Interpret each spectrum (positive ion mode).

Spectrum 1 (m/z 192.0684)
MAJOR (>30%): 56.0500 [C3H6N+] / 98.0600 [C5H8NO+ loss of C2H6O2S] / 104.0528 [C4H10NS+ loss of C3H4O3] / 133.0317 [C5H9O2S+ loss of C2H5NO] / 144.0655 [C6H10NO3+ loss of CH4S] / 150.0584 [C5H12NO2S+ loss of C2H2O]. MODERATE (10-30%): 61.0111 [C2H5S+] / 146.0633 [C6H12NOS+ loss of CH2O2]. MINOR (<10%): 102.0549 [C4H8NO2+ loss of C3H6OS] / 123.9644.
C7H13NO3S, seen as [M+H]+. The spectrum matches N-acetyl-dl-methionine, CSCCC(NC(C)=O)C(=O)O (MSI level 2). Could also be CCCC(=O)NC(CS)C(=O)O. tR 1.1 min.

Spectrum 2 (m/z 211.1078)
MAJOR (>30%): 72.0811 [C4H10N+] / 122.0964 [C8H12N+ loss of C2H3NO3] / 150.0914 [C9H12NO+ loss of CH3NO2] / 152.0343 [C7H6NO3+ loss of C3H9N] / 211.1076 [C10H15N2O3+ (precursor)]. MODERATE (10-30%): 120.0808 [C8H10N+ loss of C2H5NO3] / 122.0236 [C6H4NO2+ loss of C4H11NO] / 139.1230 [C8H15N2+ loss of C2O3] / 167.1178 [C9H15N2O+ loss of CO2] / 194.0813 [C10H12NO3+ loss of NH3].
Ion C10H15N2O3+, likely [M+H]+ of C10H14N2O3; structure open. tR 1.3 min.
Ranked candidates for C10H14N2O3 [M+H]+: NCCCCn1c(C=O)ccc1C(=O)O (in silico) (12%) | something else (88%)

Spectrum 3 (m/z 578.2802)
MAJOR (>30%): 578.2797 [C25H41N5NaO9+ (precursor)]. MODERATE (10-30%): 138.0524 [C5H9NNaO2+] / 338.1683 / 481.2264. MINOR (<10%): 70.0654 [C4H8N+] / 267.0947 / 294.1418 / 334.1734 / 437.2003 / 534.2520 [C23H37N5NaO8+ loss of C2H4O].
Ion C25H41N5NaO9+, likely [M+Na]+ of C25H41N5O9; structure open. tR 1.8 min.

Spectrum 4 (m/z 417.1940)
MAJOR (>30%): 86.0965 [C5H12N+] / 132.0655 [C5H10NO3+]. MODERATE (10-30%): 72.0811 [C4H10N+]. MINOR (<10%): 70.0655 [C4H8N+] / 86.0602 [C4H8NO+] / 87.0997 / 145.0606 [C5H9N2O3+] / 173.0560 [C6H9N2O4+] / 258.1445 [C11H20N3O4+] / 286.1386 [C12H20N3O5+].
Ion C17H29N4O8+, likely [M+H]+ of C17H28N4O8; structure open. tR 1.0 min.
Ranked candidates for C17H28N4O8 [M+H]+: CCC(C)C(NC(=O)C(CC(=O)O)NC(=O)CN)C(=O)N1CC(O)CC1C(=O)O (in silico) (15%) | CC(C)CC(NC(=O)C(CC(=O)O)NC(=O)CN)C(=O)N1CC(O)CC1C(=O)O (in silico) (4%) | something else (81%)

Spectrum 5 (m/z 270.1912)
MAJOR (>30%): 70.0655 [C4H8N+] / 72.0811 [C4H10N+] / 86.0965 [C5H12N+] / 211.1439 [C11H19N2O2+ loss of CH5N3] / 270.1924 [C12H24N5O2+ (precursor)]. MODERATE (10-30%): 74.0603 [C3H8NO+] / 84.0808 [C5H10N+] / 120.0809 [C8H10N+] / 152.0704 [C8H10NO2+] / 183.1492 [C10H19N2O+ loss of C2H5N3O].
Ion C12H24N5O2+, likely [M+H]+ of C12H23N5O2; structure open. tR 1.0 min.
Ranked candidates for C12H23N5O2 [M+H]+: cyclo(L-Leu-Arg), CC(C)CC1NC(=O)C(CCCNC(=N)N)NC1=O (19%) | CCC(C)C1NC(=O)C(CCCNC(=N)N)NC1=O (in silico) (7%) | something else (74%)

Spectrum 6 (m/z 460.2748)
MAJOR (>30%): 86.0965 [C5H12N+]. MODERATE (10-30%): 70.0654 [C4H8N+] / 72.0811 [C4H10N+] / 116.0706 [C5H10NO2+] / 133.0607 [C4H9N2O3+] / 187.1440 [C9H19N2O2+] / 197.1284 [C10H17N2O2+] / 215.1393 [C10H19N2O3+] / 246.1446 [C10H20N3O4+]. MINOR (<10%): 310.2113 [C16H28N3O3+].
Ion C20H38N5O7+, likely [M+H]+ of C20H37N5O7; structure open. tR 1.9 min.

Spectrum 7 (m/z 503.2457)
MAJOR (>30%): 70.0655 [C4H8N+] / 72.0811 [C4H10N+] / 86.0965 [C5H12N+] / 144.0810 [C10H10N+] / 244.0927 [C9H14N3O5+]. MODERATE (10-30%): 87.0553 [C3H7N2O+] / 102.0549 [C4H8NO2+] / 116.0706 [C5H10NO2+] / 187.0717 / 201.1237 [C9H17N2O3+].
Ion C20H35N6O9+, likely [M+H]+ of C20H34N6O9; structure open. tR 1.3 min.

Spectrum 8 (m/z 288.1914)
MAJOR (>30%): 72.0810 [C4H10N+] / 86.0965 [C5H12N+] / 129.1021 [C6H13N2O+]. MODERATE (10-30%): 116.0706 [C5H10NO2+] / 132.1018 [C6H14NO2+] / 157.0972. MINOR (<10%): 70.0654 [C4H8N+] / 117.0739 / 130.1059 / 143.1178 [C7H15N2O+].
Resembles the [M+H]+ spectrum of ValylIsoleucine (CCC(C)C(NC(=O)C(N)C(C)C)C(=O)O, m/z 231.1703); the precursor differs by +C2H3NO. That gives C13H25N3O4 ([M+H]+). The formula is firmer than the structure. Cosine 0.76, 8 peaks. tR 1.7 min.

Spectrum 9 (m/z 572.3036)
MAJOR (>30%): 70.0654 [C4H8N+] / 84.0445 [C4H6NO+] / 101.0710 [C4H9N2O+]. MODERATE (10-30%): 86.0965 [C5H12N+] / 116.0706 [C5H10NO2+] / 130.0499 [C5H8NO3+] / 147.0763 [C5H11N2O3+] / 157.0973 [C7H13N2O2+] / 226.1184 [C10H16N3O3+] / 313.1489.
Ion C24H42N7O9+, likely [M+H]+ of C24H41N7O9; structure open. Likely class: Polypeptides. tR 1.1 min.

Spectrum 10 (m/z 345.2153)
MAJOR (>30%): 72.0811 [C4H10N+] / 86.0965 [C5H12N+] / 186.1236 [C8H16N3O2+]. MODERATE (10-30%): 70.0654 [C4H8N+] / 116.0705 [C5H10NO2+] / 127.0865 [C6H11N2O+] / 141.1021 [C7H13N2O+] / 169.0972 [C8H13N2O2+] / 199.1804 [C11H23N2O+] / 214.1185 [C9H16N3O3+].
Ion C15H29N4O5+, likely [M+H]+ of C15H28N4O5; structure open. tR 1.7 min.

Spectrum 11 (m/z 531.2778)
MAJOR (>30%): 70.0654 [C4H8N+] / 105.0660 [C3H9N2O2+] / 144.0810 [C10H10N+] / 203.1026 [C8H15N2O4+] / 216.0980 [C8H14N3O4+]. MODERATE (10-30%): 60.0448 [C2H6NO+] / 86.0966 [C5H12N+] / 161.1075 [C10H13N2+] / 162.0552 [C9H8NO2+] / 181.0600 [C8H9N2O3+].
Ion C22H39N6O9+, likely [M+H]+ of C22H38N6O9; structure open. Likely class: Polypeptides. tR 1.3 min.

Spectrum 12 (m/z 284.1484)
MAJOR (>30%): 110.0713 / 225.0758 [C11H13O5+ loss of C3H9N]. MODERATE (10-30%): 70.0655 [C4H8N+] / 86.0965 [C5H12N+] / 156.0768 / 181.0492 [C9H9O4+] / 226.0798 / 238.1914 / 239.0222 / 257.0334.
Ion C14H22NO5+, likely [M]+ of C14H22NO5; structure open. tR 1.3 min.
Ranked candidates for C14H22NO5 [M]+: COc1cc(C(=O)OCC[N+](C)(C)C)cc(OC)c1O (in silico) (21%) | something else (79%)

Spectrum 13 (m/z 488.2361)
MAJOR (>30%): 70.0655 [C4H8N+] / 72.0810 [C4H10N+] / 86.0965 [C5H12N+] / 116.0705 [C5H10NO2+] / 129.1022 [C6H13N2O+] / 189.0868 [C7H13N2O4+] / 217.0823 [C8H13N2O5+] / 274.1033 [C10H16N3O6+] / 345.1770 [C14H25N4O6+]. MODERATE (10-30%): 373.1733.
Ion C20H34N5O9+, likely [M+H]+ of C20H33N5O9; structure open. Likely class: Polypeptides. tR 1.4 min.
Ranked candidates for C20H33N5O9 [M+H]+: CC(C)C(NC(=O)CNC(=O)C(CCC(=O)O)NC(=O)C(N)CO)C(=O)N1CCCC1C(=O)O (in silico) (15%) | something else (85%)

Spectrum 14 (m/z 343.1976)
MAJOR (>30%): 70.0655 [C4H8N+] / 86.0965 [C5H12N+] / 116.0706 [C5H10NO2+] / 200.1399 [C9H18N3O2+]. MODERATE (10-30%): 72.0811 [C4H10N+] / 84.0809 [C5H10N+] / 141.1022 [C7H13N2O+] / 155.1180 [C8H15N2O+] / 183.1127 [C9H15N2O2+] / 228.1344 [C10H18N3O3+].
Ion C15H27N4O5+, likely [M+H]+ of C15H26N4O5; structure open. Likely class: Carboxylic acids and derivatives. tR 1.3 min.
Ranked candidates for C15H26N4O5 [M+H]+: Asn-Ile-Pro, CCC(C)C(NC(=O)C(N)CC(N)=O)C(=O)N1CCCC1C(=O)O (12%) | Asn-Leu-Pro, CC(C)CC(NC(=O)C(N)CC(N)=O)C(=O)N1CCCC1C(=O)O (6%) | something else (82%)

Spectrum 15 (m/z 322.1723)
MAJOR (>30%): 70.0654 [C4H8N+] / 138.0525 [C5H9NNaO2+] / 225.1210 [C9H18N2NaO3+ loss of C5H7NO] / 322.1735 [C14H25N3NaO4+ (precursor)]. MODERATE (10-30%): 60.0561 / 72.0810 [C4H10N+] / 84.0809 [C5H10N+] / 86.0965 [C5H12N+] / 95.0492 [C6H7O+] / 111.0440 [C6H7O2+].
Ion C14H25N3NaO4+, likely [M+Na]+ of C14H25N3O4; structure open. tR 1.6 min.

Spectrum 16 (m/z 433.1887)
MAJOR (>30%): 86.0965 [C5H12N+] / 102.0550 [C4H8NO2+] / 173.0556 [C6H9N2O4+] / 186.1239 [C8H16N3O2+]. MODERATE (10-30%): 70.0655 [C4H8N+] / 72.0811 [C4H10N+] / 84.0445 [C4H6NO+] / 127.0500 [C5H7N2O2+] / 132.1018 [C6H14NO2+] / 302.0969 [C11H16N3O7+].
Ion C17H29N4O9+, likely [M+H]+ of C17H28N4O9; structure open. Likely class: Polypeptides. tR 1.1 min.

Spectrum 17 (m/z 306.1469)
MAJOR (>30%): 72.0811 [C4H10N+] / 86.0965 [C5H12N+] / 129.1022 [C6H13N2O+] / 150.0583 [C5H12NO2S+]. MODERATE (10-30%): 70.0655 [C4H8N+] / 84.0809 [C5H10N+] / 100.0756 [C5H10NO+] / 104.0529 [C4H10NS+] / 146.0813 [C6H12NO3+] / 157.0972 [C7H13N2O2+].
Ion C12H24N3O4S+, likely [M+H]+ of C12H23N3O4S; structure open. Likely class: Carboxylic acids and derivatives. tR 1.0 min.

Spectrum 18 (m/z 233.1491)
MAJOR (>30%): 60.0449 [C2H6NO+] / 86.0965 [C5H12N+] / 146.1175 [C7H16NO2+ loss of C3H5NO2] / 173.1285 [C8H17N2O2+ loss of C2H4O2]. MODERATE (10-30%): 74.0603 [C3H8NO+] / 84.0809 [C5H10N+] / 104.0705 / 114.0662 / 233.1496 [C10H21N2O4+ (precursor)]. MINOR (<10%): 147.1212.
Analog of Ser-Ile (CCC(C)C(NC(=O)C(N)CO)C(=O)O); mass difference +14.0157, +CH2. Formula C10H20N2O4, [M+H]+. Probably one more CH2 (methylated form or homolog); the site is not known. The formula is firmer than the structure. tR 1.6 min.

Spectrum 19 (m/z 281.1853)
MAJOR (>30%): 86.0966 [C5H12N+] / 120.0808 [C8H10N+] / 137.0597 [C8H9O2+] / 281.1852 [C15H25N2O3+ (precursor)]. MODERATE (10-30%): 70.0291 [C3H4NO+] / 72.0811 [C4H10N+] / 103.1231 [C5H15N2+] / 166.0864 [C9H12NO2+] / 235.1076 / 264.1593 [C15H22NO3+ loss of NH3].
Ion C15H25N2O3+, likely [M+H]+ of C15H24N2O3; structure open. tR 1.3 min.
Ranked candidates for C15H24N2O3 [M+H]+: COc1cc(CCC(=O)NCCCCCN)ccc1O (in silico) (19%) | something else (81%)

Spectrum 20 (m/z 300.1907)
MAJOR (>30%): 86.0965 [C5H12N+] / 116.0706 [C5H10NO2+] / 157.1336 [C8H17N2O+]. MODERATE (10-30%): 70.0655 [C4H8N+] / 114.0662. MINOR (<10%): 84.0808 / 117.0738 / 158.1177 / 158.1372 / 185.1284.
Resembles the [M+H]+ spectrum of H-Ile-Pro-OH (CCC(C)C(N)C(=O)N1CCCC1C(=O)O, m/z 229.1547); the precursor differs by +C3H5NO. Formula C14H25N3O4, [M+H]+. Treat the relationship as a lead only. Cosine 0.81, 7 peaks. tR 1.4 min.

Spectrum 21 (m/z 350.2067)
MAJOR (>30%): 70.0654 [C4H8N+] / 138.0525 [C5H9NNaO2+] / 253.1519 [C11H22N2NaO3+ loss of C5H7NO] / 350.2058 [C16H29N3NaO4+ (precursor)]. MODERATE (10-30%): 72.0810 [C4H10N+] / 84.0809 [C5H10N+] / 86.0965 [C5H12N+] / 116.0706 [C5H10NO2+] / 120.0807 [C8H10N+]. MINOR (<10%): 110.0712 [C5H8N3+].
Ion C16H29N3NaO4+, likely [M+Na]+ of C16H29N3O4; structure open. tR 1.6 min.

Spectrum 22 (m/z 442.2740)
MAJOR (>30%): 70.0654 [C4H8N+] / 255.1467 / 442.2776 [C19H36N7O5+ (precursor)]. MODERATE (10-30%): 84.0809 [C5H10N+] / 86.0967 [C5H12N+] / 116.0706 [C5H10NO2+] / 140.0817 [C6H10N3O+] / 143.1179 [C7H15N2O+] / 175.1190 [C6H15N4O2+] / 253.1525 [C11H19N5O2+•].
Ion C19H36N7O5+, likely [M+H]+ of C19H35N7O5; structure open. Likely class: Polypeptides. tR 0.7 min.

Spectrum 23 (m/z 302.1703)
MAJOR (>30%): 86.0965 [C5H12N+] / 132.0655 [C5H10NO3+] / 143.1179 [C7H15N2O+]. MODERATE (10-30%): 72.0810 [C4H10N+] / 86.0601 [C4H8NO+] / 185.1648 [C10H21N2O+]. MINOR (<10%): 102.0913 [C5H12NO+] / 116.0706 [C5H10NO2+] / 171.1128 [C8H15N2O2+] / 213.1596 [C11H21N2O2+ loss of C2H3NO3].
Ion C13H24N3O5+, likely [M+H]+ of C13H23N3O5; structure open. Likely class: Carboxylic acids and derivatives. tR 0.8 min.
Ranked candidates for C13H23N3O5 [M+H]+: CCC(C)C(NC(=O)CN)C(=O)N1CC(O)CC1C(=O)O (in silico) (15%) | CC(C)CC(NC(=O)CN)C(=O)N1CC(O)CC1C(=O)O (13%) | something else (72%)

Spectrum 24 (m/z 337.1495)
MAJOR (>30%): 120.0807 [C8H10N+] / 132.0656 [C5H10NO3+] / 177.1022 [C10H13N2O+]. MODERATE (10-30%): 70.0655 [C4H8N+] / 84.0808 [C5H10N+] / 86.0965 [C5H12N+] / 116.0706 [C5H10NO2+] / 127.0501 [C5H7N2O2+] / 205.0967 [C11H13N2O2+] / 234.1242 [C12H16N3O2+].
Ion C15H21N4O5+, likely [M+H]+ of C15H20N4O5; structure open. Likely class: Polypeptides. tR 0.8 min.
Ranked candidates for C15H20N4O5 [M+H]+: NCC(=O)NC(Cc1ccccc1)C(=O)NCC(=O)NCC(=O)O (51%) | something else (49%)

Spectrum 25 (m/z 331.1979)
MAJOR (>30%): 72.0811 [C4H10N+] / 86.0965 [C5H12N+] / 116.0706 [C5H10NO2+] / 185.1647 [C10H21N2O+]. MODERATE (10-30%): 70.0655 [C4H8N+] / 186.1235 [C8H16N3O2+] / 213.1597 [C11H21N2O2+] / 215.1391 [C10H19N2O3+]. MINOR (<10%): 84.0809 [C5H10N+] / 89.0710 [C3H9N2O+].
Ion C14H27N4O5+, likely [M+H]+ of C14H26N4O5; structure open. tR 0.9 min.
Ranked candidates for C14H26N4O5 [M+H]+: Gln-Ala-Ile, CCC(C)C(NC(=O)C(C)NC(=O)C(N)CCC(N)=O)C(=O)O (6%) | Gln-Ala-Leu, CC(C)CC(NC(=O)C(C)NC(=O)C(N)CCC(N)=O)C(=O)O (5%) | something else (89%)

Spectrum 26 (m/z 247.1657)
MAJOR (>30%): 74.0603 [C3H8NO+] / 86.0965 [C5H12N+] / 146.1175 [C7H16NO2+]. MODERATE (10-30%): 84.0809 [C5H10N+] / 87.0998 / 124.0869 / 187.1440 [C9H19N2O2+ loss of C2H4O2] / 247.1652 [C11H23N2O4+ (precursor)]. MINOR (<10%): 56.0500 [C3H6N+] / 84.0445 [C4H6NO+].
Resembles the [M+H]+ spectrum of Thr-Ile (CCC(C)C(NC(=O)C(N)C(C)O)C(=O)O, m/z 233.1496); the precursor differs by +CH2. Likely C11H22N2O4, observed as [M+H]+. Probably one more CH2 (methylated form or homolog); the site is not known. The scaffold is a hypothesis. tR 1.9 min.

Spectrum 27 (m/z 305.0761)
MAJOR (>30%): 144.0444 [C9H6NO+] / 172.0393 [C10H6NO2+] / 190.0498 [C10H8NO3+] / 305.0761 [C14H13N2O6+ (precursor)]. MODERATE (10-30%): 86.0965 / 116.0495 [C8H6N+] / 173.0428 / 199.0501 [C11H7N2O2+] / 215.0816 [C12H11N2O2+ loss of C2H2O4]. MINOR (<10%): 189.0658 [C10H9N2O2+].
Ion C14H13N2O6+, likely [M+H]+ of C14H12N2O6; structure open. Likely class: Carboxylic acids and derivatives. tR 1.4 min.

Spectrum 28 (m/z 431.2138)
MAJOR (>30%): 70.0655 [C4H8N+] / 72.0811 [C4H10N+] / 86.0966 [C5H12N+] / 132.0656 [C5H10NO3+] / 187.0714 [C7H11N2O4+]. MODERATE (10-30%): 84.0808 [C5H10N+] / 116.0706 [C5H10NO2+] / 130.0498 [C5H8NO3+] / 143.1177 [C7H15N2O+] / 169.0605 [C7H9N2O3+].
Ion C18H31N4O8+, likely [M+H]+ of C18H30N4O8; structure open. Likely class: Carboxylic acids and derivatives. tR 1.2 min.

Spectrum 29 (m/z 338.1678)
MAJOR (>30%): 70.0655 [C4H8N+] / 72.0811 [C4H10N+] / 84.0445 [C4H6NO+] / 84.0810 [C5H10N+] / 86.0965 [C5H12N+] / 116.0706 [C5H10NO2+] / 120.0808 [C8H10N+] / 129.1018 [C6H13N2O+] / 241.1162 / 338.1687 [C16H24N3O5+ (precursor)].
Ion C16H24N3O5+, likely [M+H]+ of C16H23N3O5; structure open. tR 1.5 min.

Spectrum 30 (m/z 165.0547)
MAJOR (>30%): 137.0597 [C8H9O2+ loss of CO] / 165.0547 [C9H9O3+ (precursor)]. MODERATE (10-30%): 123.0440 [C7H7O2+ loss of C2H2O]. MINOR (<10%): 81.0700 / 91.0542 / 109.0648 [C7H9O+ loss of C2O2] / 119.0491 / 120.0808 / 124.0474 / 138.0631.
Ion formula C9H9O3+; adduct and structure open. tR 1.2 min.

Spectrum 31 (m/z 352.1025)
MAJOR (>30%): 162.0550 [C9H8NO2+]. MODERATE (10-30%): 120.0808 [C8H10N+] / 190.0497 [C10H8NO3+] / 208.0602 [C10H10NO4+]. MINOR (<10%): 70.0654 [C4H8N+] / 72.0811 [C4H10N+] / 86.0966 [C5H12N+] / 109.0283 [C6H5O2+] / 127.0388 [C6H7O3+] / 163.0585.
Ion formula C16H18NO8+; adduct and structure open. tR 1.1 min.

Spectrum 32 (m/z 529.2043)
MAJOR (>30%): 70.0654 [C4H8N+] / 229.0970 [C13H13N2O2+] / 349.1401 [C17H21N2O6+]. MODERATE (10-30%): 85.0285 [C4H5O2+] / 86.0965 [C5H12N+] / 116.0704 [C5H10NO2+] / 130.0651 [C9H8N+] / 144.0806 [C10H10N+] / 188.0703 [C11H10NO2+] / 332.1098 [C14H20O9+•].
Ion C23H33N2O12+, likely [M+H]+ of C23H32N2O12; structure open. tR 0.9 min.

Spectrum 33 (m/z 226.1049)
MAJOR (>30%): 126.0550 [C6H8NO2+] / 226.1057 [C9H17NNaO4+ (precursor)]. MODERATE (10-30%): 70.0654 [C4H8N+] / 84.0445 [C4H6NO+] / 84.0808 [C5H10N+] / 101.0597 [C5H9O2+] / 116.0705 [C5H10NO2+] / 120.0807 [C8H10N+] / 180.1130 / 182.0814.
Ion C9H17NNaO4+, likely [M+Na]+ of C9H17NO4; structure open. Another ion of the same compound would help confirm this. tR 0.7 min.

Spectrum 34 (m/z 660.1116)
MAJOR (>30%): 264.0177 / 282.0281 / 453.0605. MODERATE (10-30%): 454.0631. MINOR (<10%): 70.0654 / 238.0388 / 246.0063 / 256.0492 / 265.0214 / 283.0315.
No annotation. tR 1.6 min.

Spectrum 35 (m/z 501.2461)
MAJOR (>30%): 70.0655 [C4H8N+] / 86.0965 [C5H12N+] / 110.0713 [C5H8N3+] / 166.0976 [C8H12N3O+] / 239.1140 [C10H15N4O3+]. MODERATE (10-30%): 72.0811 [C4H10N+] / 84.0809 [C5H10N+] / 116.0705 [C5H10NO2+] / 195.0879 [C8H11N4O2+] / 263.1383 [C14H19N2O3+].
Ion C24H33N6O6+, likely [M+H]+ of C24H32N6O6; structure open. tR 1.6 min.
Ranked candidates for C24H32N6O6 [M+H]+: CC(O)C(NC(=O)C(N)Cc1cnc[nH]1)C(=O)N1CCCC1C(=O)NC(Cc1ccccc1)C(=O)O (in silico) (21%) | something else (79%)

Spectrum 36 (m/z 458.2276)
MAJOR (>30%): 70.0654 [C4H8N+] / 86.0966 [C5H12N+] / 183.1493 [C10H19N2O+]. MODERATE (10-30%): 72.0812 [C4H10N+] / 116.0706 [C5H10NO2+] / 224.1030 [C10H14N3O3+] / 286.1756 [C13H24N3O4+] / 337.1857. MINOR (<10%): 252.0981 [C11H14N3O4+] / 270.1094 [C11H16N3O5+].
Ion C19H32N5O8+, likely [M+H]+ of C19H31N5O8; structure open. Likely class: Polypeptides. tR 1.2 min.

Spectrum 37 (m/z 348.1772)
MAJOR (>30%): 74.0603 [C3H8NO+] / 86.0965 [C5H12N+] / 132.1019 [C6H14NO2+] / 171.0765 [C7H11N2O3+] / 189.0869 [C7H13N2O4+] / 201.1235 [C9H17N2O3+] / 215.1391 [C10H19N2O3+] / 217.0818 [C8H13N2O5+] / 247.1288 [C10H19N2O5+]. MODERATE (10-30%): 70.0654 [C4H8N+].
Ion C14H26N3O7+, likely [M+H]+ of C14H25N3O7; structure open. tR 1.0 min.

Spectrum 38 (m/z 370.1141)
MAJOR (>30%): 162.0550 [C9H8NO2+] / 190.0499 [C10H8NO3+] / 208.0604 [C10H10NO4+]. MODERATE (10-30%): 70.0655 [C4H8N+] / 85.0285 [C4H5O2+] / 116.0706 [C5H10NO2+]. MINOR (<10%): 72.0811 [C4H10N+] / 84.0809 [C5H10N+] / 86.0965 [C5H12N+] / 163.0588.
Ion C16H20NO9+, likely [M+H]+ of C16H19NO9; structure open. tR 1.4 min.

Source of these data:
Species: Mus musculus
Mass spectrometer: Q Exactive
Study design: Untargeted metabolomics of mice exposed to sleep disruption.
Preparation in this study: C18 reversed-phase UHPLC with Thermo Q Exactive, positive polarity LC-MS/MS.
Sample: treatment: sleep disruption (group not specified); strain: C57BL/6N; method: C18 reversed-phase UHPLC, positive mode, Q Exactive
Data set: ONR MouseStudy
MassIVE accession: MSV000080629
